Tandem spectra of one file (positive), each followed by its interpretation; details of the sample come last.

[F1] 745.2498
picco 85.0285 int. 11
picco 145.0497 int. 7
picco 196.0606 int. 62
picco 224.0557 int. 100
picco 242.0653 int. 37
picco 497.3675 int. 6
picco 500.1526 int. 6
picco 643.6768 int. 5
Ion C28H45N2O21+, likely [M+NH4]+ of C28H41NO21; structure open. (p = 0.98). Elutes at 1.9 min.
Assigned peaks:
  85.0285: C4H5O2+
  145.0497: C6H9O4+
  196.0606: C9H10NO4+
  224.0557: C10H10NO5+
  242.0653: C10H12NO6+

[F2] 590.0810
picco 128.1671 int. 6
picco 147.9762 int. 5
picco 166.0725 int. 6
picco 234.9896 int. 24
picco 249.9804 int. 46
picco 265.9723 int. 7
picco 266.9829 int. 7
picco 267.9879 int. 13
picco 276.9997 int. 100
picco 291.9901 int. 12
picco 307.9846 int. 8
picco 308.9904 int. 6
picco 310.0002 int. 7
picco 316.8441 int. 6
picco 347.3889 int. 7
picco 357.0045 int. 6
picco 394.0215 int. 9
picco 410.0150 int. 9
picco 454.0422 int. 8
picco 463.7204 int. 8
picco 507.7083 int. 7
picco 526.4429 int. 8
No annotation. Elutes at 2.0 min.

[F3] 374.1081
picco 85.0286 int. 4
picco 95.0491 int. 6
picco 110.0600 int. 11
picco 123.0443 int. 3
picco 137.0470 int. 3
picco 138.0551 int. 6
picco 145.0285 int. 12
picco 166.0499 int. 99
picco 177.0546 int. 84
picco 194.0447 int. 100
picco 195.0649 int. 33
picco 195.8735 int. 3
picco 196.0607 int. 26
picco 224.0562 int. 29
The ion is C15H20NO10+. (p = 1.00). Elutes at 2.0 min.
Assigned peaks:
  95.0491: C6H7O+
  110.0600: C6H8NO+
  138.0551: C7H8NO2+
  145.0285: C9H5O2+
  166.0499: C8H8NO3+
  177.0546: C10H9O3+
  194.0447: C9H8NO4+
  195.0649: C10H11O4+
  196.0607: C9H10NO4+
  224.0562: C10H10NO5+

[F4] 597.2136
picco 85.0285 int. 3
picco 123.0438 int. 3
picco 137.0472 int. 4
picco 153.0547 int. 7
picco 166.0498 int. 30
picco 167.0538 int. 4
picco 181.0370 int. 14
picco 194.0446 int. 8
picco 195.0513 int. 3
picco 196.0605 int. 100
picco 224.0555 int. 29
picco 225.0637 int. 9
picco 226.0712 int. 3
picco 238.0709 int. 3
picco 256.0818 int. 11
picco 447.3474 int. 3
Ion C23H37N2O16+, likely [M+NH4]+ of C23H33NO16; structure open. (p = 0.98). Elutes at 2.2 min.
Assigned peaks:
  153.0547: C8H9O3+
  166.0498: C8H8NO3+
  181.0370: C8H7NO4+•
  194.0446: C9H8NO4+
  196.0605: C9H10NO4+
  224.0555: C10H10NO5+
  256.0818: C11H14NO6+

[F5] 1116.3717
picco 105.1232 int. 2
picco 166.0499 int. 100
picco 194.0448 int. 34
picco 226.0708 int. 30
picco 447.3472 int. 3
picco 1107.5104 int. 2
Ion C44H66N3O30+, likely [2M+NH4]+ of C22H31NO15; structure open. This ion alone may not settle the call. (p = 0.92). Elutes at 2.2 min.
Assigned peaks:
  166.0499: C8H8NO3+
  194.0448: C9H8NO4+
  226.0708: C10H12NO5+

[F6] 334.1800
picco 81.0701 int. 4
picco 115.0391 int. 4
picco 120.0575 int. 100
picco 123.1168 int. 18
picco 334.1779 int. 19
Level 4: C22H23NO2 | [M+H]+. Elutes at 2.3 min.
Assigned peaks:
  120.0575: C8H8O+•
  123.1168: C9H15+
  334.1779: C22H24NO2+ (precursor)

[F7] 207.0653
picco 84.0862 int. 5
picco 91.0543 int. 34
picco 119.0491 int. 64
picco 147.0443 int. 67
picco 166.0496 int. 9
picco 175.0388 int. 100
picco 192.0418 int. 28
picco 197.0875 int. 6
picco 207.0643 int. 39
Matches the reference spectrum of Sinapic acid. Formula C11H12O5, ion [M+H-H2O]+, structure COc1cc(C=CC(=O)O)cc(OC)c1O. No standard was run, so an isomer is possible. Compound class: Phenylpropanoids and polyketides > Cinnamic acids and derivatives. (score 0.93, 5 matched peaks). Elutes at 2.5 min.
Assigned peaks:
  91.0543: C7H7+ benzyl/tropylium
  119.0491: C8H7O+ (C3H4O3 lost)
  147.0443: C9H7O2+ coumaroyl acylium
  175.0388: C10H7O3+ (CH4O lost)
  192.0418: C10H8O4+•
  207.0643: C11H11O4+ (precursor)

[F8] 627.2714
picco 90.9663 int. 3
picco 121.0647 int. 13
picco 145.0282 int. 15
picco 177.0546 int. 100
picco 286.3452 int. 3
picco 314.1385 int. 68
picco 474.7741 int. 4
The ion is C36H39N2O8+. Class: Phenols. (p = 1.00). Elutes at 3.1 min.
Assigned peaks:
  121.0647: C8H9O+
  145.0282: C9H5O2+
  177.0546: C10H9O3+
  314.1385: C18H20NO4+

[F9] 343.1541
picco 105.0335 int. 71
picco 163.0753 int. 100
The ion is C20H23O5+. Class: Benzene and substituted derivatives. (p = 1.00). Elutes at 5.3 min.
Assigned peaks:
  105.0335: C7H5O+
  163.0753: C10H11O2+

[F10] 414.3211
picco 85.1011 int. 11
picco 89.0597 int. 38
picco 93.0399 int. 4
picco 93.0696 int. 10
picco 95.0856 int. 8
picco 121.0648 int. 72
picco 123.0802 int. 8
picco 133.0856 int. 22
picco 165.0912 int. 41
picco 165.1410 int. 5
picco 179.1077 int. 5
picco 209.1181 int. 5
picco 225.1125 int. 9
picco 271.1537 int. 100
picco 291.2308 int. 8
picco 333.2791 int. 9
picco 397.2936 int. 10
The ion is C23H44NO5+. (p = 1.00). Elutes at 5.4 min.
Assigned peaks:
  85.1011: C6H13+
  93.0696: C7H9+
  95.0856: C7H11+
  121.0648: C8H9O+
  123.0802: C8H11O+
  165.0912: C10H13O2+
  209.1181: C12H17O3+
  225.1125: C12H17O4+
  271.1537: C14H23O5+
  333.2791: C22H37O2+ (CH7NO3 lost)
  397.2936: C23H41O5+ (NH3 lost)

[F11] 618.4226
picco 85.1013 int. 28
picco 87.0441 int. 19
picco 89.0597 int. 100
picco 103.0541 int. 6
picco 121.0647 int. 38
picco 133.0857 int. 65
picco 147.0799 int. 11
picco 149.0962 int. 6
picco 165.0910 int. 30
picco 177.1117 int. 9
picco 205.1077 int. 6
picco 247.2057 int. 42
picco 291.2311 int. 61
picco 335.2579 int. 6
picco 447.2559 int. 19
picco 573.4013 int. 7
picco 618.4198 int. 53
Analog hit: Nonoxynol-9 | CCCCCCCCCc1ccc(OCCOCCOCCOCCOCCOCCOCCOCCOCCO)cc1 | [M+NH4]+ | delta -16.0313 | -CH4. Likely C32H56O10, observed as [M+NH4]+. The link is tentative. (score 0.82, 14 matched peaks). Elutes at 5.5 min.
Assigned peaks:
  85.1013: C6H13+
  87.0441: C4H7O2+
  89.0597: C4H9O2+
  103.0541: C8H7+
  121.0647: C8H9O+
  133.0857: C6H13O3+
  147.0799: C10H11O+
  149.0962: C10H13O+
  165.0910: C10H13O2+
  177.1117: C8H17O4+
  205.1077: C9H17O5+
  247.2057: C17H27O+
  291.2311: C19H31O2+
  335.2579: C21H35O3+
  618.4198: C32H60NO10+ (precursor)

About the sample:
Species: Zea mays
Mass spectrometer: Q-Exactive
Preparation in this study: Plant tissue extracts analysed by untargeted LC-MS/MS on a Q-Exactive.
Sample: time: time point T1; material: root; treatment: uninoculated control
Dataset: Corn Time Laps II
Keywords: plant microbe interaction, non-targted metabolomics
